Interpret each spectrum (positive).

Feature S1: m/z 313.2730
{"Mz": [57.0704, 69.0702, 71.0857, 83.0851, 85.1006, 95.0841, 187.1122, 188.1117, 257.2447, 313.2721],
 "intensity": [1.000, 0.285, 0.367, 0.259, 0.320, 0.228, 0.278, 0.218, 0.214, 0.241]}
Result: The ion is C19H37O3+. Confidence 0.98. Observed at 6.2 min.
Peak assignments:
- 313.2721 = precursor
- 85.1006 = C6H13+
- 83.0851 = C6H11+
- 71.0857 = C5H11+
- 69.0702 = C5H9+
- 57.0704 = C4H9+

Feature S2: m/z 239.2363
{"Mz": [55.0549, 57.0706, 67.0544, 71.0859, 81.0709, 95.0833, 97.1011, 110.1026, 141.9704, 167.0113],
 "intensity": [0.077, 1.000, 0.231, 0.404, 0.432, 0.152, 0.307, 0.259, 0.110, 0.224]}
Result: The ion is C16H31O+. Confidence 1.00. Observed at 6.2 min.
Possible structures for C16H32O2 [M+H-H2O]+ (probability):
- Palmitic acid, CCCCCCCCCCCCCCCC(=O)O (0.13)
- CCCCCCCCCCCC(=O)CCC(C)O (in silico) (0.07)
- 1-hydroxyhexadecan-4-one, CCCCCCCCCCCCC(=O)CCCO (0.07)
- 1-hydroxyhexadecan-5-one, CCCCCCCCCCCC(=O)CCCCO (0.06)
- CCCCCCCCCCCCC(=O)CC(C)O (in silico) (0.03)
- something else (0.64)
Peak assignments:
- 97.1011 = C7H13+
- 71.0859 = C5H11+
- 67.0544 = C5H7+
- 57.0706 = C4H9+
- 55.0549 = C4H7+

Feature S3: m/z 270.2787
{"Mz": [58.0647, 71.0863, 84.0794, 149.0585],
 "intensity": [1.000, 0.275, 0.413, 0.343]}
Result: The ion is C17H36NO+. May be an in-source fragment. Confidence 0.96. Observed at 6.6 min.
Peak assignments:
- 71.0863 = C5H11+
- 58.0647 = C3H8N+

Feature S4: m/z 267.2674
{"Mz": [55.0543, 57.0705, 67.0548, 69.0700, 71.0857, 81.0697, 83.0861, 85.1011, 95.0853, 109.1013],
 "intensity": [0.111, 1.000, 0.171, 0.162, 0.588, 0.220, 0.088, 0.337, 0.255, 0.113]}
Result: The ion is C18H35O+. Confidence 1.00. Observed at 7.6 min.
Peak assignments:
- 109.1013 = C8H13+
- 95.0853 = C7H11+
- 85.1011 = C6H13+
- 83.0861 = C6H11+
- 81.0697 = C6H9+
- 71.0857 = C5H11+
- 69.0700 = C5H9+
- 67.0548 = C5H7+
- 57.0705 = C4H9+
- 55.0543 = C4H7+

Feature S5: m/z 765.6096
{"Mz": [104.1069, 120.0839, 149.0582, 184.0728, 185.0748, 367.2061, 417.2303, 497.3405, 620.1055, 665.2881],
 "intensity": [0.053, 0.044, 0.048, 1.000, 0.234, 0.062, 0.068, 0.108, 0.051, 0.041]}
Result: Likely formula C41H82NO8P ([M+NH4]+, ion C41H86N2O8P+). Confidence 1.00. Observed at 7.8 min.
Peak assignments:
- 184.0728 = C5H15NO4P+
- 104.1069 = C5H14NO+

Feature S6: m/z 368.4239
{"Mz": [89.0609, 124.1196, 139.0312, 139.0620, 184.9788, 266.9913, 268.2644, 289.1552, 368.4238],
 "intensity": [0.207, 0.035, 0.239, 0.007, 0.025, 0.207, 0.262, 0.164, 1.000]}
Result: Unknown. Observed at 9.2 min.

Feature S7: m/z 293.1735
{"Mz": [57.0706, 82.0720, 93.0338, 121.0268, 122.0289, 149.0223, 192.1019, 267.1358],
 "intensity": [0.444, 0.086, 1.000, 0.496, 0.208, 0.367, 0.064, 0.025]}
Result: Likely formula C17H24O4 ([M+H]+, ion C17H25O4+). Confidence 0.95. Observed at 9.6 min.
Possible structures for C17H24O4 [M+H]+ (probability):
- monoisononyl phthalate, CC(C)CCCCCCOC(=O)c1ccccc1C(=O)O (0.12)
- 2-nonoxycarbonylbenzoic acid, CCCCCCCCCOC(=O)c1ccccc1C(=O)O (0.08)
- something else (0.80)
Peak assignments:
- 149.0223 = C8H5O3+
- 93.0338 = C6H5O+
- 57.0706 = C4H9+

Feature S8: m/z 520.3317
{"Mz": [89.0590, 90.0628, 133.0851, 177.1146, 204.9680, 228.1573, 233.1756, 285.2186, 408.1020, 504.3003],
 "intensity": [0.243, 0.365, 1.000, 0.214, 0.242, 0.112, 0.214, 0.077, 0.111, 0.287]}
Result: The ion is C22H50NO12+. Likely class: Organooxygen compounds. Confidence 0.98. Observed at 14.2 min.
Peak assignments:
- 504.3003 = C21H46NO12+ (loss of CH4)
- 233.1756 = C12H25O4+
- 177.1146 = C11H15NO+•
- 133.0851 = C6H13O3+
- 89.0590 = C4H9O2+

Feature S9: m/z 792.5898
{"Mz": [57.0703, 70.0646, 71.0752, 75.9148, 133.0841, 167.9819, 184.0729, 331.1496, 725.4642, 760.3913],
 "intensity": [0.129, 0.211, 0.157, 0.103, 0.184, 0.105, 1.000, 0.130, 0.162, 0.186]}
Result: [M+H]+ of PC O-38:6, C46H82NO7P (rule-based lipid annotation). Observed at 14.5 min.
Peak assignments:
- 184.0729 = C5H15NO4P+
- 70.0646 = C4H8N+
- 57.0703 = C4H9+

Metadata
Instrument: 6545 Q-TOF LC/MS
Sample metadata: run type: blank; method: Agilent 6545 Q-TOF LC/MS
Study: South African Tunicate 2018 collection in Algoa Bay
Keywords: tunicate, Didemnum, lissoclinum, Proteobacteria, Natural Product, South African
